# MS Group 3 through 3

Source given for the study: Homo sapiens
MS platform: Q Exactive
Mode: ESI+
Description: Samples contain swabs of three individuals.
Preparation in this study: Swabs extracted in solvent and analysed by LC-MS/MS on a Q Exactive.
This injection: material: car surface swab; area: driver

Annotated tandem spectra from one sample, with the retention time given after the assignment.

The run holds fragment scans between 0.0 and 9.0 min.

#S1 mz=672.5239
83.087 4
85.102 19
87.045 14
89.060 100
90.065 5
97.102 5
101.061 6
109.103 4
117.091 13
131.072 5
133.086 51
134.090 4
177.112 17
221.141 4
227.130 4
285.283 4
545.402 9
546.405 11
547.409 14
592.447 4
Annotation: Likely formula C34H70O11 ([M+NH4]+, ion C34H74NO11+). It comes off at 6.1 min.
Chance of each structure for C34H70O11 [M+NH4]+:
  0.50 CCCCCCCCCCCCCCOCCOCCOCCOCCOCCOCCOCCOCCOCCOCCO
  0.50 none of these
Peak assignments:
  85.102 C6H13+
  87.045 C4H7O2+
  89.060 C4H9O2+
  97.102 C7H13+
  117.091 C6H13O2+
  133.086 C6H13O3+
  177.112 C8H17O4+

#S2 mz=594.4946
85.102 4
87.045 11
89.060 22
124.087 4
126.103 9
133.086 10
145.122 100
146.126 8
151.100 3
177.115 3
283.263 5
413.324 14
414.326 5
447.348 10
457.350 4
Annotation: The ion is C32H68NO8+. This ion alone may not settle the call. It comes off at 6.0 min.
Peak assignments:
  85.102 C6H13+
  87.045 C4H7O2+
  145.122 C8H17O2+
  283.263 C18H35O2+

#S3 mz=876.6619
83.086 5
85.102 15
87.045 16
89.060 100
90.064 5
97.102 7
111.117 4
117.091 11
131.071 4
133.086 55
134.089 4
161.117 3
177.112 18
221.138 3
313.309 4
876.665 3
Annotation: Likely formula C44H90O15 ([M+NH4]+, ion C44H94NO15+). It comes off at 6.0 min.
Chance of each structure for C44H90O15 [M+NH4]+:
  0.43 CCCCCCCCCCCCCCCCOCCOCCOCCOCCOCCOCCOCCOCCOCCOCCOCCOCCOCCOCCO
  0.57 none of these
Peak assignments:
  83.086 C6H11+
  85.102 C6H13+
  87.045 C4H7O2+
  89.060 C4H9O2+
  97.102 C7H13+
  117.091 C6H13O2+
  131.071 C6H11O3+
  133.086 C6H13O3+
  177.112 C8H17O4+
  876.665 C44H94NO15+ (precursor)

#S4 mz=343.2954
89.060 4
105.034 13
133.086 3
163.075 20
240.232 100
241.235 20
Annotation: The ion is C19H39N2O3+. Likely class: Carboxylic acids and derivatives. It comes off at 6.1 min.
Peak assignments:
  105.034 C7H5O+
  163.075 C10H11O2+
  240.232 C15H30NO+

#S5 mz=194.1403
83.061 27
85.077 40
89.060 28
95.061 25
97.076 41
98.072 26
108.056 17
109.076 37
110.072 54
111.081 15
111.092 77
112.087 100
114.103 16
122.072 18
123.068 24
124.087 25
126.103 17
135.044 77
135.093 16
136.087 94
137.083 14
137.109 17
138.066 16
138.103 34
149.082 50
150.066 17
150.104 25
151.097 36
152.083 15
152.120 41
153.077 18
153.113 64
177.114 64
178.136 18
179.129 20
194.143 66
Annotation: The ion is C9H16N5+. It comes off at 7.1 min.
Peak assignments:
  83.061 C4H7N2+
  85.077 C4H9N2+
  95.061 C5H7N2+ (loss of C4H9N3)
  97.076 C5H9N2+ (loss of C4H7N3)
  98.072 C4H8N3+ (loss of C5H8N2)
  108.056 C5H6N3+ (loss of C4H10N2)
  109.076 C6H9N2+ (loss of C3H7N3)
  110.072 C5H8N3+ (loss of C4H8N2)
  111.092 C6H11N2+ (loss of C3H5N3)
  112.087 C5H10N3+ (loss of C4H6N2)
  114.103 C5H12N3+ (loss of C4H4N2)
  122.072 C6H8N3+ (loss of C3H8N2)
  124.087 C6H10N3+ (loss of C3H6N2)
  126.103 C6H12N3+ (loss of C3H4N2)
  136.087 C7H10N3+ (loss of C2H6N2)
  137.083 C6H9N4+ (loss of C3H7N)
  138.103 C7H12N3+ (loss of C2H4N2)
  149.082 C7H9N4+ (loss of C2H7N)
  151.097 C7H11N4+ (loss of C2H5N)
  153.113 C7H13N4+ (loss of C2H3N)
  194.143 C9H16N5+ (precursor)

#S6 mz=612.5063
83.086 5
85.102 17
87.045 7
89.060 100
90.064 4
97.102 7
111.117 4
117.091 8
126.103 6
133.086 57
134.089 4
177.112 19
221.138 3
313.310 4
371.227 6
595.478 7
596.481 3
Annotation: Likely formula C32H66O9 ([M+NH4]+, ion C32H70NO9+). It comes off at 6.0 min.
Chance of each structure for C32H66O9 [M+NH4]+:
  0.53 CCCCCCCCCCCCCCCCOCCOCCOCCOCCOCCOCCOCCOCCO
  0.47 none of these
Peak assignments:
  83.086 C6H11+
  85.102 C6H13+
  87.045 C4H7O2+
  97.102 C7H13+
  117.091 C6H13O2+
  313.310 C20H41O2+
  371.227 C16H35O9+
  595.478 C32H67O9+ (loss of NH3)

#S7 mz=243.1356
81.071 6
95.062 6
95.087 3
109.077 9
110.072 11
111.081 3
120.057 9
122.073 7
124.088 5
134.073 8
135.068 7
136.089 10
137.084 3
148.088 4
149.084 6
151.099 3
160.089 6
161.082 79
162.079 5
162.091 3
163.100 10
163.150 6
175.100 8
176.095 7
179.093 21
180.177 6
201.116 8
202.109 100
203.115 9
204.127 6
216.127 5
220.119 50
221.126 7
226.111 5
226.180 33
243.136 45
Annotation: The ion is C12H15N6+. This ion alone may not settle the call. It comes off at 6.9 min.
Peak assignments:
  81.071 C6H9+
  110.072 C5H8N3+
  124.088 C6H10N3+
  161.082 C8H9N4+ (loss of C4H6N2)
  162.079 C7H8N5+ (loss of C5H7N)
  202.109 C10H12N5+ (loss of C2H3N)
  243.136 C12H15N6+ (precursor)

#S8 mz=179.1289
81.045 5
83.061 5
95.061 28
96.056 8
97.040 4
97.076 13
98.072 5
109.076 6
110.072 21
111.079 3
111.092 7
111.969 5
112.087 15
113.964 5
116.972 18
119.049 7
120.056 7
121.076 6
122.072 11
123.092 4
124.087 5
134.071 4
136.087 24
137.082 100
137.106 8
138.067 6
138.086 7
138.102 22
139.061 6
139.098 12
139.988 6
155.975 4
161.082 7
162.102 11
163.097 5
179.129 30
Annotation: The ion is C9H15N4+. It comes off at 7.1 min.
Peak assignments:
  81.045 C4H5N2+ (loss of C5H10N2)
  83.061 C4H7N2+ (loss of C5H8N2)
  95.061 C5H7N2+ (loss of C4H8N2)
  96.056 C4H6N3+ (loss of C5H9N)
  97.076 C5H9N2+ (loss of C4H6N2)
  98.072 C4H8N3+ (loss of C5H7N)
  109.076 C6H9N2+ (loss of C3H6N2)
  110.072 C5H8N3+ (loss of C4H7N)
  111.092 C6H11N2+ (loss of C3H4N2)
  112.087 C5H10N3+ (loss of C4H5N)
  120.056 C6H6N3+ (loss of C3H9N)
  121.076 C7H9N2+ (loss of C2H6N2)
  122.072 C6H8N3+ (loss of C3H7N)
  124.087 C6H10N3+ (loss of C3H5N)
  134.071 C7H8N3+ (loss of C2H7N)
  136.087 C7H10N3+ (loss of C2H5N)
  137.082 C6H9N4+ (loss of C3H6)
  138.102 C7H12N3+ (loss of C2H3N)
  139.098 C6H11N4+ (loss of C3H4)
  162.102 C9H12N3+ (loss of NH3)
  179.129 C9H15N4+ (precursor)

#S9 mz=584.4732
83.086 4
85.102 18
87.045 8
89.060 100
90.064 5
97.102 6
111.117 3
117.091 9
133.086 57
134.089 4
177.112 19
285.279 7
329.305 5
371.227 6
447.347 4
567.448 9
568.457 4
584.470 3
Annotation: The ion is C30H66NO9+. It comes off at 6.1 min.
Peak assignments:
  83.086 C6H11+
  85.102 C6H13+
  87.045 C4H7O2+
  89.060 C4H9O2+
  97.102 C7H13+
  117.091 C6H13O2+
  133.086 C6H13O3+
  177.112 C8H17O4+
  285.279 C18H37O2+
  371.227 C16H35O9+
  567.448 C30H63O9+ (loss of NH3)
  584.470 C30H66NO9+ (precursor)

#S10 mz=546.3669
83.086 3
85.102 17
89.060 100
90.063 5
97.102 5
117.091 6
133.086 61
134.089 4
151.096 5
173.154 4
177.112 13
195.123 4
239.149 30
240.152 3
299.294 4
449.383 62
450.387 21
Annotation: Likely formula C25H52O9S ([M+NH4]+, ion C25H56NO9S+). It comes off at 6.3 min.
Chance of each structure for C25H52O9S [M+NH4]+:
  0.47 CCCCCCCCCCCCCCCOCCOCCOCCOCCOCCOS(=O)(=O)O
  0.53 none of these
Peak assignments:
  85.102 C6H13+
  89.060 C4H9O2+
  97.102 C7H13+
  117.091 C6H13O2+
  133.086 C6H13O3+
  151.096 C6H15O4+
  173.154 C10H21O2+
  177.112 C8H17O4+
  239.149 C10H23O6+
  449.383 C25H53O6+ (loss of H3NO3S)
